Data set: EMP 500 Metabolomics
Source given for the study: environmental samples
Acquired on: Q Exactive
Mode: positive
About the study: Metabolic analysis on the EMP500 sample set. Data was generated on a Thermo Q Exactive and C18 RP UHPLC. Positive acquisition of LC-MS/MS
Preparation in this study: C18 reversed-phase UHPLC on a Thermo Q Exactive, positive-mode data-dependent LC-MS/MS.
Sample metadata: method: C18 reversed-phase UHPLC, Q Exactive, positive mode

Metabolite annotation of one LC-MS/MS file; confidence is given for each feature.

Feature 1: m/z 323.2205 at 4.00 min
323.220;100.0 <precursor> | 305.211;13.6 <C19H29O3+ loss of H2O> | 107.049;12.7 <C7H7O+> | 235.169;12.5 | 95.086;12.2 <C7H11+> | 81.070;12.0 <C6H9+> |
107.086;10.3 <C8H11+> | 291.196;10.0 | 93.070;9.8 <C7H9+> | 109.101;9.7 <C8H13+>
Identity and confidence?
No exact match. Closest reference: FA 18:3;O2 ([M+H-H2O]+ 293.2111), shifted by +30.0106 (+CH2O). That gives C19H31O4+. Treat the relationship as a lead only.

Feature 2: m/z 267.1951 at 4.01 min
179.143;100.0 <C12H19O+ loss of C4H8O2> | 71.049;41.4 <C4H7O+> | 249.185;40.6 <C16H25O2+ loss of H2O> | 107.086;24.2 <C8H11+> | 123.080;24.0 <C8H11O+> | 93.070;23.1 <C7H9+> |
81.070;22.9 <C6H9+> | 79.054;20.8 <C6H7+> | 121.101;20.5 <C9H13+> | 133.101;19.9 <C10H13+>
What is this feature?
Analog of FA 18:3;O; mass difference -28.0313, -C2H4. So [M+H]+ of C16H26O3. Probably C2H4 fewer (chain two carbons shorter); the site is not known. The formula is firmer than the structure.

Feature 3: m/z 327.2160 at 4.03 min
137.060;100.0 <C8H9O2+> | 277.179;79.1 <C17H25O3+ loss of CH6O2> | 295.190;29.9 <C17H27O4+ loss of CH4O> | 231.174;17.8 <C16H23O+ loss of C2H8O4> | 249.185;15.1 <C16H25O2+ loss of C2H6O3> | 111.044;14.2 <C6H7O2+> |
81.070;10.2 <C6H9+> | 203.179;8.5 <C15H23+> | 95.085;7.3 <C7H11+> | 147.117;7.0 <C11H15+>
Which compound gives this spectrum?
Ion C18H31O5+, likely [M+H]+ of C18H30O5; structure open. Confidence 0.97.
Chance of each structure for C18H30O5 [M+H]+: 11-(2-methoxy-3,4-dimethyl-5-oxofuran-2-yl)undecanoic acid, COC1(CCCCCCCCCCC(=O)O)OC(=O)C(C)=C1C 41%; COC(=O)CCCCCCCCCCC1(O)OC(=O)C(C)=C1C 11%; something else 48%

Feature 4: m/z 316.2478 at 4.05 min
173.117;100.0 <C9H17O3+> | 109.101;98.1 <C8H13+> | 249.185;93.8 <C16H25O2+ loss of CH9NO2> | 95.086;91.8 <C7H11+> | 67.055;70.7 <C5H7+> | 81.070;68.1 <C6H9+> |
93.070;66.6 <C7H9+> | 111.080;52.6 <C7H11O+> | 107.086;52.0 <C8H11+> | 121.101;50.8 <C9H13+>
Best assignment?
Ion C17H34NO4+, likely [M+NH4]+ of C17H30O4; structure open. Confidence 0.94.

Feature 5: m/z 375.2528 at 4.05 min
149.096;100.0 <C10H13O+> | 109.101;41.8 <C8H13+> | 375.252;20.9 <precursor> | 145.101;17.6 <C11H13+> | 117.070;12.1 <C9H9+> | 119.085;9.2 <C9H11+> |
107.086;8.3 <C8H11+> | 95.086;7.5 <C7H11+> | 71.049;7.2 <C4H7O+> | 81.070;5.5 <C6H9+>
Which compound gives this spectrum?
Ion C23H35O4+, likely [M+H]+ of C23H34O4; structure open. Confidence 0.84.
Chance of each structure for C23H34O4 [M+H]+: CC(=O)CCCC(O)C(O)C=CC=CC#CC=CC1(O)CCCCCCC1 5%; 7-hydroxy-17-methoxydocosa-5,8,10,13,15,19-hexaenoic acid, CCC=CCC(C=CC=CCC=CC=CC(O)C=CCCCC(=O)O)OC 3%; something else 92%

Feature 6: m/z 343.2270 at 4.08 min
145.101;100.0 <C11H13+> | 343.225;98.9 <precursor> | 93.070;87.8 <C7H9+> | 107.086;75.8 <C8H11+> | 95.086;75.5 <C7H11+> | 163.112;65.0 <C11H15O+> |
81.070;59.3 <C6H9+> | 105.070;59.3 <C8H9+> | 95.049;56.2 <C6H7O+> | 151.076;54.2 <C9H11O2+>
Annotation?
The ion is C22H31O3+. Confidence 1.00.

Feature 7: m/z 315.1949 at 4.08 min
81.070;100.0 <C6H9+> | 95.086;95.4 <C7H11+> | 109.101;90.1 <C8H13+> | 67.055;81.5 <C5H7+> | 93.070;74.4 <C7H9+> | 133.101;59.0 <C10H13+> |
107.086;58.3 <C8H11+> | 121.101;52.0 <C9H13+> | 147.117;51.8 <C11H15+> | 119.086;50.1 <C9H11+>
Annotation?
The ion is C20H27O3+. Confidence 0.96.

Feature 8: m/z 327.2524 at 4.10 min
121.101;100.0 <C9H13+> | 277.216;87.5 <C18H29O2+ loss of CH6O2> | 81.070;83.7 <C6H9+> | 109.101;68.5 <C8H13+> | 95.086;65.6 <C7H11+> | 93.070;63.8 <C7H9+> |
137.060;61.4 <C8H9O2+> | 67.055;60.4 <C5H7+> | 135.117;60.4 <C10H15+> | 107.086;54.9 <C8H11+>
Identity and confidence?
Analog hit: FA 18:1;O methyl ester | [M+H-H2O]+ | delta +31.9898 | +O2. That gives C19H35O4+. The formula is firmer than the structure.

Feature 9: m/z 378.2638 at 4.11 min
67.055;100.0 <C5H7+> | 91.054;93.3 <C7H7+> | 93.070;81.1 <C7H9+> | 79.054;76.9 <C6H7+> | 131.086;71.1 <C10H11+> | 117.070;68.6 <C9H9+> |
145.101;68.4 <C11H13+> | 119.086;62.9 <C9H11+> | 105.070;62.8 <C8H9+> | 81.070;60.3 <C6H9+>
Annotation?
The ion is C22H36NO4+. Confidence 1.00.

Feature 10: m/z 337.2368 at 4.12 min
337.237;100.0 <precursor> | 319.227;57.3 <C20H31O3+ loss of H2O> | 263.200;19.5 <C17H27O2+ loss of C3H6O2> | 57.035;13.9 <C3H5O+> | 109.065;9.3 <C7H9O+> | 277.216;9.1 <C18H29O2+ loss of C2H4O2> |
221.154;8.9 <C14H21O2+> | 69.071;7.0 <C5H9+> | 135.117;6.1 <C10H15+> | 149.096;6.0 <C10H13O+>
Identity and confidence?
The ion is C20H33O4+. Confidence 1.00.

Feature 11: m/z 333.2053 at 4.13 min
83.049;100.0 <C5H7O+> | 333.204;34.1 <precursor> | 91.054;25.1 <C7H7+> | 93.070;20.0 <C7H9+> | 131.086;19.7 <C10H11+> | 117.070;17.1 <C9H9+> |
119.086;16.3 <C9H11+> | 105.070;15.7 <C8H9+> | 55.055;15.7 <C4H7+> | 81.070;15.2 <C6H9+>
Best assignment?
The ion is C20H29O4+. Confidence 0.99.

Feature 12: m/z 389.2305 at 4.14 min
389.229;100.0 <precursor> | 81.070;4.0 <C6H9+> | 93.070;3.8 <C7H9+> | 133.101;3.7 <C10H13+> | 119.085;3.0 <C9H11+> | 107.086;2.8 <C8H11+> |
109.101;2.8 <C8H13+> | 69.070;2.6 <C5H9+> | 79.054;1.5 <C6H7+> | 95.085;1.4 <C7H11+>
Which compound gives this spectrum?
Level 4: C21H34O5 | [M+Na]+.

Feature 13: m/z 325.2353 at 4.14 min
325.236;100.0 <precursor> | 81.070;11.9 <C6H9+> | 95.086;11.6 <C7H11+> | 307.232;8.8 | 93.070;8.5 <C7H9+> | 121.101;8.2 <C9H13+> |
109.101;7.7 <C8H13+> | 107.086;7.6 <C8H11+> | 105.070;7.4 <C8H9+> | 275.200;7.0 <C18H27O2+ loss of CH6O2>
Which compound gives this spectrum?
The ion is C19H33O4+. Confidence 1.00.

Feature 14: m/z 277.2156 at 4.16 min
93.070;100.0 <C7H9+> | 121.101;69.3 <C9H13+> | 135.117;67.4 <C10H15+> | 107.086;59.3 <C8H11+> | 277.216;58.5 <precursor> | 79.054;56.5 <C6H7+> |
81.070;36.3 <C6H9+> | 95.086;32.3 <C7H11+> | 149.133;30.2 <C11H17+> | 67.055;30.1 <C5H7+>
Which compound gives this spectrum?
The ion is C18H29O2+. Confidence 1.00.

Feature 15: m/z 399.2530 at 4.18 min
109.101;100.0 <C8H13+> | 173.096;14.2 <C12H13O+> | 201.127;12.1 <C14H17O+> | 229.122;10.6 <C15H17O2+> | 119.086;8.9 <C9H11+> | 147.081;8.7 <C10H11O+> |
95.049;8.0 <C6H7O+> | 159.081;7.7 <C11H11O+> | 67.055;7.7 <C5H7+> | 211.112;7.3 <C15H15O+>
Identity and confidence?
The ion is C25H35O4+. Confidence 0.97.

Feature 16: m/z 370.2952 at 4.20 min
307.226;100.0 <C19H31O3+ loss of C2H9NO> | 289.216;75.5 <C19H29O2+ loss of C2H11NO2> | 137.096;28.9 <C9H13O+> | 261.221;14.7 <C18H29O+> | 209.190;11.4 <C14H25O+> | 71.049;10.4 <C4H7O+> |
308.230;9.4 | 95.086;8.9 <C7H11+> | 133.101;7.9 <C10H13+> | 165.127;7.3 <C11H17O+>
Identity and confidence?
Ion C21H40NO4+, likely [M+NH4]+ of C21H36O4; structure open. Confidence 0.97.

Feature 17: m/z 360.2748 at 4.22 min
293.211;100.0 <C18H29O3+ loss of CH9NO2> | 325.238;65.6 <C19H33O4+ loss of H2O + NH3> | 95.086;47.9 <C7H11+> | 109.101;47.5 <C8H13+> | 83.086;35.9 <C6H11+> | 275.201;33.8 <C18H27O2+ loss of CH11NO3> |
133.101;31.4 <C10H13+> | 67.055;27.0 <C5H7+> | 163.112;25.1 <C11H15O+> | 81.070;24.4 <C6H9+>
Which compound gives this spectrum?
Ion C19H38NO5+, likely [M+NH4]+ of C19H34O5; structure open. Confidence 0.99.

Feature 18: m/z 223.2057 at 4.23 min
141.127;100.0 <C9H17O+ loss of C6H10> | 81.070;44.6 <C6H9+> | 223.206;41.7 <precursor> | 57.034;23.5 <C3H5O+> | 95.086;20.4 <C7H11+> | 67.055;20.0 <C5H7+> |
85.101;18.0 <C6H13+> | 123.117;17.7 <C9H15+> | 113.096;15.1 <C7H13O+> | 121.101;12.2 <C9H13+>
Identity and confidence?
The ion is C15H27O+. Confidence 1.00.

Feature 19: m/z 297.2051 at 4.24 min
265.180;100.0 <C16H25O3+ loss of CH4O> | 125.096;11.7 <C8H13O+> | 81.070;10.2 <C6H9+> | 97.101;10.1 <C7H13+> | 71.049;9.9 <C4H7O+> | 95.086;8.6 <C7H11+> |
83.086;8.3 <C6H11+> | 247.169;8.3 <C16H23O2+ loss of CH6O2> | 266.183;7.7 | 121.101;6.8 <C9H13+>
Best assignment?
The ion is C17H29O4+. Confidence 0.98.

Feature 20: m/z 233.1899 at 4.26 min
233.190;100.0 <precursor> | 215.180;28.4 <C16H23+ loss of H2O> | 121.101;25.3 <C9H13+> | 149.096;18.1 <C10H13O+ loss of C6H12> | 135.117;17.7 <C10H15+ loss of C6H10O> | 107.086;17.2 <C8H11+> |
93.070;16.8 <C7H9+> | 81.070;16.4 <C6H9+> | 131.086;16.3 <C10H11+> | 79.054;15.9 <C6H7+>
What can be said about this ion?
The ion is C16H25O+. Confidence 1.00.

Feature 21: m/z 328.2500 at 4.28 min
125.096;100.0 <C8H13O+> | 55.018;31.5 <C3H3O+> | 81.070;28.1 <C6H9+> | 293.211;23.4 <C18H29O3+ loss of H2O + NH3> | 95.086;20.4 <C7H11+> | 67.055;18.7 <C5H7+> |
275.200;18.6 <C18H27O2+ loss of 2 H2O + NH3> | 55.055;18.3 <C4H7+> | 109.101;17.2 <C8H13+> | 151.112;16.9 <C10H15O+>
Which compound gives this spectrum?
Ion C18H34NO4+, likely [M+NH4]+ of C18H30O4; structure open. Confidence 0.98.

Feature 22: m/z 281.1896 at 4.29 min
281.190;100.0 <precursor> | 209.133;35.0 <C16H17+ loss of C4H8O> | 197.133;28.2 <C15H17+ loss of C5H8O> | 263.178;25.9 | 95.086;20.7 <C7H11+> | 81.070;19.5 <C6H9+> |
67.055;15.9 <C5H7+> | 109.101;15.4 <C8H13+> | 93.070;13.4 <C7H9+> | 57.034;13.4 <C3H5O+>
Which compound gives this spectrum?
The ion is C20H25O+. Confidence 0.99.

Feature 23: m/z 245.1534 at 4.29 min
245.154;100.0 <precursor> | 131.086;60.2 <C10H11+> | 117.070;53.2 <C9H9+> | 143.086;44.3 <C11H11+> | 185.132;38.8 <C14H17+ loss of C2H4O2> | 227.144;25.0 <C16H19O+ loss of H2O> |
209.132;24.5 <C16H17+ loss of 2 H2O> | 145.101;21.1 <C11H13+> | 183.117;18.9 <C14H15+ loss of C2H6O2> | 91.054;17.7 <C7H7+>
What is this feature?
The ion is C16H21O2+. Confidence 1.00.

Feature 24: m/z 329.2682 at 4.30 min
81.070;100.0 <C6H9+> | 95.086;98.9 <C7H11+> | 109.101;69.3 <C8H13+> | 279.231;65.2 <C18H31O2+ loss of CH6O2> | 67.055;59.9 <C5H7+> | 123.117;36.1 <C9H15+> |
121.101;33.4 <C9H13+> | 261.221;30.9 <C18H29O+ loss of CH8O3> | 69.070;24.5 <C5H9+> | 135.117;24.2 <C10H15+>
Which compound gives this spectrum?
Ion C19H37O4+, likely [M+H]+ of C19H36O4; structure open. Confidence 0.87.

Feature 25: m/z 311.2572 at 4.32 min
81.070;100.0 <C6H9+> | 95.086;94.6 <C7H11+> | 109.101;52.9 <C8H13+> | 67.055;47.9 <C5H7+> | 121.101;34.5 <C9H13+> | 123.117;27.0 <C9H15+> |
279.231;24.7 <C18H31O2+ loss of CH4O> | 107.086;24.5 <C8H11+> | 135.117;24.2 <C10H15+> | 93.070;21.6 <C7H9+>
What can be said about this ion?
The ion is C19H35O3+. Confidence 1.00.

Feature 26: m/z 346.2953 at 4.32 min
81.070;100.0 <C6H9+> | 95.086;95.5 <C7H11+> | 109.101;77.5 <C8H13+> | 67.055;57.0 <C5H7+> | 279.231;54.9 <C18H31O2+ loss of CH9NO2> | 123.117;40.4 <C9H15+> |
261.221;32.2 <C18H29O+ loss of CH11NO3> | 121.101;31.2 <C9H13+> | 173.118;28.4 <C9H17O3+> | 135.117;23.5 <C10H15+>
What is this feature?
Ion C19H40NO4+, likely [M+NH4]+ of C19H36O4; structure open. Confidence 0.94.

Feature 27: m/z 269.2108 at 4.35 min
223.206;100.0 <C15H27O+ loss of CH2O2> | 81.070;43.4 <C6H9+> | 141.091;37.9 | 95.086;35.8 <C7H11+> | 121.101;28.8 <C9H13+> | 71.086;26.8 <C5H11+> |
67.055;26.7 <C5H7+> | 183.138;26.0 <C11H19O2+ loss of C5H10O> | 135.117;22.3 <C10H15+> | 109.101;22.2 <C8H13+>
Which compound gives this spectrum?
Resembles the [M+H-H2O]+ spectrum of 8-hydroxy-8-(3-octyloxiran-2-yl)octanoic acid (CCCCCCCCC1OC1C(O)CCCCCCC(=O)O, m/z 297.2424); the precursor differs by -C2H4. Ion formula C16H29O3+. The scaffold is a hypothesis.

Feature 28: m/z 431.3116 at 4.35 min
145.061;100.0 <C5H9N2O3+> | 106.050;51.8 <C3H8NO3+> | 326.269;28.4 <C19H36NO3+> | 413.301;23.1 <C22H41N2O5+ loss of H2O> | 298.274;21.4 <C18H36NO2+> | 280.263;19.5 <C18H34NO+> |
60.045;13.9 <C2H6NO+> | 116.034;13.4 <C4H6NO3+> | 395.291;9.5 <C22H39N2O4+ loss of 2 H2O> | 163.071;9.0 <C5H11N2O4+>
What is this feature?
Ion C22H43N2O6+, likely [M+H]+ of C22H42N2O6; structure open. Confidence 0.99.
Chance of each structure for C22H42N2O6 [M+H]+: N-3-hydroxy-13-methyl-hexadecanoyl glycyl-serine, CC(C)CCCCCCCCCCCC(O)CC(=O)NCC(=O)NC(CO)C(=O)O 30%; CCCCCCCCCCCCCCC(O)CC(=O)NCC(=O)NC(CO)C(=O)O (in silico) 3%; CCCC(C)CCCCCCCCCC(O)CC(=O)NCC(=O)NC(CO)C(=O)O 3%; something else 64%

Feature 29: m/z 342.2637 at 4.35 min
81.070;100.0 <C6H9+> | 95.086;87.5 <C7H11+> | 93.070;78.8 <C7H9+> | 133.101;74.0 <C10H13+> | 119.086;65.6 <C9H11+> | 67.055;62.8 <C5H7+> |
79.054;60.0 <C6H7+> | 109.101;59.8 <C8H13+> | 105.070;56.2 <C8H9+> | 121.101;55.4 <C9H13+>
What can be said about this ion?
The ion is C19H36NO4+. Confidence 1.00.

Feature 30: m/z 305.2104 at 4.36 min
91.054;100.0 <C7H7+> | 287.200;48.8 <C19H27O2+ loss of H2O> | 305.211;44.3 <precursor> | 150.104;43.4 <C10H14O+•> | 121.101;39.2 <C9H13+> | 212.237;37.4 |
149.096;33.1 <C10H13O+> | 85.065;33.0 <C5H9O+> | 151.112;31.0 <C10H15O+> | 58.066;29.9
What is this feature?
The ion is C19H29O3+. Confidence 1.00.

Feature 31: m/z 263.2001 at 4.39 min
147.117;100.0 <C11H15+> | 93.070;92.7 <C7H9+> | 189.164;77.8 <C14H21+ loss of C3H6O2> | 133.101;71.2 <C10H13+> | 263.201;60.4 <precursor> | 135.117;56.0 <C10H15+> |
231.174;54.2 <C16H23O+ loss of CH4O> | 107.086;53.6 <C8H11+> | 79.054;52.4 <C6H7+> | 81.070;46.6 <C6H9+>
Identity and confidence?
The ion is C17H27O2+. Confidence 1.00.

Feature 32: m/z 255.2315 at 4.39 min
125.096;100.0 <C8H13O+> | 81.070;64.6 <C6H9+> | 95.086;64.0 <C7H11+> | 113.096;61.9 <C7H13O+> | 85.101;60.4 <C6H13+> | 109.101;54.2 <C8H13+> |
97.101;48.6 <C7H13+> | 55.018;48.6 <C3H3O+> | 237.221;42.9 <C16H29O+ loss of H2O> | 55.055;42.8 <C4H7+>
Annotation?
Ion C16H31O2+, likely [M+H]+ of C16H30O2; structure open. Confidence 0.96.

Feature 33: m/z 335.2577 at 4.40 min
303.231;100.0 <C20H31O2+ loss of CH4O> | 275.236;31.3 <C19H31O+ loss of C2H4O2> | 335.259;17.5 <precursor> | 125.096;16.9 <C8H13O+> | 109.101;12.2 <C8H13+> | 135.117;12.0 <C10H15+> |
163.112;11.0 <C11H15O+> | 81.070;11.0 <C6H9+> | 133.101;10.7 <C10H13+> | 304.234;10.0
Identity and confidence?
The ion is C21H35O3+. Confidence 1.00.

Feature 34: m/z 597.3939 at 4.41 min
109.101;100.0 <C8H13+> | 149.096;13.8 <C10H13O+> | 67.055;12.8 <C5H7+> | 133.101;11.9 <C10H13+> | 121.101;10.8 <C9H13+> | 119.086;10.3 <C9H11+> |
107.085;9.4 <C8H11+> | 157.101;9.2 <C12H13+> | 135.080;9.1 <C9H11O+> | 81.070;7.6 <C6H9+>
Annotation?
The ion is C40H53O4+. Confidence 1.00.

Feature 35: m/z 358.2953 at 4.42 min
252.269;100.0 <C17H34N+> | 340.285;72.0 <C20H38NO3+ loss of H2O> | 95.086;39.0 <C7H11+> | 106.050;38.2 <C3H8NO3+> | 81.070;37.4 <C6H9+> | 118.050;28.3 <C4H8NO3+> |
83.086;26.3 <C6H11+> | 109.101;25.4 <C8H13+> | 69.070;21.2 <C5H9+> | 67.055;19.4 <C5H7+>
What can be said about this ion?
The ion is C20H40NO4+. Confidence 1.00.

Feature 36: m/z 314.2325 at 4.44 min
97.065;100.0 <C6H9O+> | 55.018;34.6 <C3H3O+> | 247.169;22.5 <C16H23O2+ loss of CH9NO2> | 81.070;17.7 <C6H9+> | 133.101;17.5 <C10H13+> | 149.096;15.2 <C10H13O+> |
123.080;14.2 <C8H11O+> | 151.112;13.7 <C10H15O+> | 95.086;11.1 <C7H11+> | 279.195;11.0 <C17H27O3+ loss of H2O + NH3>
Identity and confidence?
Ion C17H32NO4+, likely [M+NH4]+ of C17H28O4; structure open. Confidence 0.99.

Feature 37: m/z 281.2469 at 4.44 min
69.070;100.0 <C5H9+> | 83.086;98.5 <C6H11+> | 97.101;95.6 <C7H13+> | 95.086;70.1 <C7H11+> | 81.070;68.2 <C6H9+> | 55.055;45.1 <C4H7+> |
109.101;45.0 <C8H13+> | 111.117;43.5 <C8H15+> | 121.101;38.3 <C9H13+> | 57.070;36.9 <C4H9+>
Best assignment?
The ion is C18H33O2+. Confidence 1.00.

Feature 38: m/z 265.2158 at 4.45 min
95.086;100.0 <C7H11+> | 81.070;95.8 <C6H9+> | 67.055;62.5 <C5H7+> | 109.101;60.6 <C8H13+> | 265.216;33.8 <precursor> | 93.070;33.4 <C7H9+> |
121.101;33.3 <C9H13+> | 123.117;30.3 <C9H15+> | 69.070;25.9 <C5H9+> | 107.085;24.2 <C8H11+>
What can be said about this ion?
The ion is C17H29O2+. Confidence 1.00.
